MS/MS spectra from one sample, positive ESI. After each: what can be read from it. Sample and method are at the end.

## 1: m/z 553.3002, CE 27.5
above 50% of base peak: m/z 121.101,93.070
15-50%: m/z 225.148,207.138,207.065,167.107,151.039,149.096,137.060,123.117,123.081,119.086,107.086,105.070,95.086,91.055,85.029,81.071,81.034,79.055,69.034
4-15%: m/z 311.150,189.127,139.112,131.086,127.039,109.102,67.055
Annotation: The ion is C29H45O10+.
Peaks: 67.055 = C5H7+ | 69.034 = C4H5O+ | 79.055 = C6H7+ | 81.034 = C5H5O+ | 81.071 = C6H9+ | 85.029 = C4H5O2+ | 91.055 = C7H7+ | 93.070 = C7H9+ | 95.086 = C7H11+ | 105.070 = C8H9+ | 107.086 = C8H11+ | 109.102 = C8H13+ | 119.086 = C9H11+ | 121.101 = C9H13+ | 123.081 = C8H11O+ | 123.117 = C9H15+ | 127.039 = C6H7O3+ | 131.086 = C10H11+ | 137.060 = C8H9O2+ | 139.112 = C9H15O+ | 149.096 = C10H13O+ | 151.039 = C8H7O3+ | 167.107 = C10H15O2+ | 189.127 = C13H17O+ | 207.065 = C11H11O4+ | 207.138 = C13H19O2+ | 225.148 = C13H21O3+

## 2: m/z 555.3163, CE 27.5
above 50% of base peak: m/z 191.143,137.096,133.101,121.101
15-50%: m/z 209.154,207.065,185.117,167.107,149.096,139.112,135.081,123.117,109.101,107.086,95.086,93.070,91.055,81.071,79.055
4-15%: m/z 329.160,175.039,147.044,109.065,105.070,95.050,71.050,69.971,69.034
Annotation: The ion is C29H47O10+.
Peaks: 69.034 = C4H5O+ | 71.050 = C4H7O+ | 79.055 = C6H7+ | 81.071 = C6H9+ | 91.055 = C7H7+ | 93.070 = C7H9+ | 95.050 = C6H7O+ | 95.086 = C7H11+ | 105.070 = C8H9+ | 107.086 = C8H11+ | 109.065 = C7H9O+ | 109.101 = C8H13+ | 121.101 = C9H13+ | 123.117 = C9H15+ | 133.101 = C10H13+ | 135.081 = C9H11O+ | 137.096 = C9H13O+ | 139.112 = C9H15O+ | 147.044 = C9H7O2+ | 149.096 = C10H13O+ | 167.107 = C10H15O2+ | 175.039 = C10H7O3+ | 185.117 = C10H17O3+ | 191.143 = C13H19O+ | 207.065 = C11H11O4+ | 209.154 = C13H21O2+ | 329.160 = C16H25O7+

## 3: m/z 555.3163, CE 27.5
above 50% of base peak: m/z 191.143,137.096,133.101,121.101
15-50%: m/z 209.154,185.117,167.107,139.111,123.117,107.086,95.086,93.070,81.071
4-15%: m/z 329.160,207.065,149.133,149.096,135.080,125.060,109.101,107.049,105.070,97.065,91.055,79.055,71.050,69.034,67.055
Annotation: The ion is C29H47O10+.
Peaks: 67.055 = C5H7+ | 69.034 = C4H5O+ | 71.050 = C4H7O+ | 79.055 = C6H7+ | 81.071 = C6H9+ | 91.055 = C7H7+ | 93.070 = C7H9+ | 95.086 = C7H11+ | 97.065 = C6H9O+ | 105.070 = C8H9+ | 107.049 = C7H7O+ | 107.086 = C8H11+ | 109.101 = C8H13+ | 121.101 = C9H13+ | 123.117 = C9H15+ | 125.060 = C7H9O2+ | 133.101 = C10H13+ | 135.080 = C9H11O+ | 137.096 = C9H13O+ | 139.111 = C9H15O+ | 149.096 = C10H13O+ | 149.133 = C11H17+ | 167.107 = C10H15O2+ | 185.117 = C10H17O3+ | 191.143 = C13H19O+ | 207.065 = C11H11O4+ | 209.154 = C13H21O2+ | 329.160 = C16H25O7+

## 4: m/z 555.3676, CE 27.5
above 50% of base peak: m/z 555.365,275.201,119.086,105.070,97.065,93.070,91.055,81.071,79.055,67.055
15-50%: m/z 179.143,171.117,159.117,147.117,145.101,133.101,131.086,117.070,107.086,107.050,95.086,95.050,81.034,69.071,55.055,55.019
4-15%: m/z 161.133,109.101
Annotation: The ion is C34H51O6+.
Peaks: 55.019 = C3H3O+ | 55.055 = C4H7+ | 67.055 = C5H7+ | 69.071 = C5H9+ | 79.055 = C6H7+ | 81.034 = C5H5O+ | 81.071 = C6H9+ | 91.055 = C7H7+ | 93.070 = C7H9+ | 95.050 = C6H7O+ | 95.086 = C7H11+ | 97.065 = C6H9O+ | 105.070 = C8H9+ | 107.050 = C7H7O+ | 107.086 = C8H11+ | 109.101 = C8H13+ | 117.070 = C9H9+ | 119.086 = C9H11+ | 131.086 = C10H11+ | 133.101 = C10H13+ | 145.101 = C11H13+ | 147.117 = C11H15+ | 159.117 = C12H15+ | 161.133 = C12H17+ | 171.117 = C13H15+ | 179.143 = C12H19O+ | 275.201 = C18H27O2+ | 555.365 = precursor

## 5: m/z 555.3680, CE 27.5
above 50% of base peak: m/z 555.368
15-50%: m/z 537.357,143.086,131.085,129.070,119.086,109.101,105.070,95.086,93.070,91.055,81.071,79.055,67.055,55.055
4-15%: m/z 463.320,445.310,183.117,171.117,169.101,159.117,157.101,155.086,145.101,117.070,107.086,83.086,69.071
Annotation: The ion is C34H51O6+.
Peaks: 55.055 = C4H7+ | 67.055 = C5H7+ | 69.071 = C5H9+ | 79.055 = C6H7+ | 81.071 = C6H9+ | 83.086 = C6H11+ | 91.055 = C7H7+ | 93.070 = C7H9+ | 95.086 = C7H11+ | 105.070 = C8H9+ | 107.086 = C8H11+ | 109.101 = C8H13+ | 117.070 = C9H9+ | 119.086 = C9H11+ | 129.070 = C10H9+ | 131.085 = C10H11+ | 143.086 = C11H11+ | 145.101 = C11H13+ | 155.086 = C12H11+ | 157.101 = C12H13+ | 159.117 = C12H15+ | 169.101 = C13H13+ | 171.117 = C13H15+ | 183.117 = C14H15+ | 445.310 = C31H41O2+ | 463.320 = C31H43O3+ loss of C3H8O3 | 537.357 = C34H49O5+ loss of H2O | 555.368 = precursor

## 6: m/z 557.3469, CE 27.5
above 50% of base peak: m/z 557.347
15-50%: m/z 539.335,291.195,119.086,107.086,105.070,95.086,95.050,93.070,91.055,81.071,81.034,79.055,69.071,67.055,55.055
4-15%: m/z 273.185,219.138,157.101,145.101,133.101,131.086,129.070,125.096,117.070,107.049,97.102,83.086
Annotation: The ion is C33H49O7+.
Peaks: 55.055 = C4H7+ | 67.055 = C5H7+ | 69.071 = C5H9+ | 79.055 = C6H7+ | 81.034 = C5H5O+ | 81.071 = C6H9+ | 83.086 = C6H11+ | 91.055 = C7H7+ | 93.070 = C7H9+ | 95.050 = C6H7O+ | 95.086 = C7H11+ | 97.102 = C7H13+ | 105.070 = C8H9+ | 107.049 = C7H7O+ | 107.086 = C8H11+ | 117.070 = C9H9+ | 119.086 = C9H11+ | 125.096 = C8H13O+ | 129.070 = C10H9+ | 131.086 = C10H11+ | 133.101 = C10H13+ | 145.101 = C11H13+ | 157.101 = C12H13+ | 219.138 = C14H19O2+ | 273.185 = C18H25O2+ | 291.195 = C18H27O3+ | 557.347 = precursor

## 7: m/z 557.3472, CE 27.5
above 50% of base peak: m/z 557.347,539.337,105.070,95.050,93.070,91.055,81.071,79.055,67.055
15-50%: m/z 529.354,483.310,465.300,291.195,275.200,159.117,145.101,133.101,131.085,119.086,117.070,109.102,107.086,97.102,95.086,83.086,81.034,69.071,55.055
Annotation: The ion is C33H49O7+.
Peaks: 55.055 = C4H7+ | 67.055 = C5H7+ | 69.071 = C5H9+ | 79.055 = C6H7+ | 81.034 = C5H5O+ | 81.071 = C6H9+ | 83.086 = C6H11+ | 91.055 = C7H7+ | 93.070 = C7H9+ | 95.050 = C6H7O+ | 95.086 = C7H11+ | 97.102 = C7H13+ | 105.070 = C8H9+ | 107.086 = C8H11+ | 109.102 = C8H13+ | 117.070 = C9H9+ | 119.086 = C9H11+ | 131.085 = C10H11+ | 133.101 = C10H13+ | 145.101 = C11H13+ | 159.117 = C12H15+ | 275.200 = C18H27O2+ | 291.195 = C18H27O3+ | 465.300 = C30H41O4+ loss of C3H8O3 | 483.310 = C30H43O5+ loss of C3H6O2 | 529.354 = C32H49O6+ loss of CO | 539.337 = C33H47O6+ loss of H2O | 557.347 = precursor

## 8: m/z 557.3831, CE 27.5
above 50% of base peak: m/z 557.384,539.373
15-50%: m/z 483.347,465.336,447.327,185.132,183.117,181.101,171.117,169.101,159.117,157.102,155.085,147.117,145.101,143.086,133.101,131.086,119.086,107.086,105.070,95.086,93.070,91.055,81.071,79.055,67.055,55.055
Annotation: The ion is C34H53O6+.
Peaks: 55.055 = C4H7+ | 67.055 = C5H7+ | 79.055 = C6H7+ | 81.071 = C6H9+ | 91.055 = C7H7+ | 93.070 = C7H9+ | 95.086 = C7H11+ | 105.070 = C8H9+ | 107.086 = C8H11+ | 119.086 = C9H11+ | 131.086 = C10H11+ | 133.101 = C10H13+ | 143.086 = C11H11+ | 145.101 = C11H13+ | 147.117 = C11H15+ | 155.085 = C12H11+ | 157.102 = C12H13+ | 159.117 = C12H15+ | 169.101 = C13H13+ | 171.117 = C13H15+ | 181.101 = C14H13+ | 183.117 = C14H15+ | 185.132 = C14H17+ | 447.327 = C31H43O2+ | 465.336 = C31H45O3+ loss of C3H8O3 | 483.347 = C31H47O4+ loss of C3H6O2 | 539.373 = C34H51O5+ loss of H2O | 557.384 = precursor

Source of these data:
Source given for the study: Carya illinoinensis
MS platform: Q Exactive
Data set: Reference metabolome of Carya illinoinensis, several tissues, redundant spectra removed
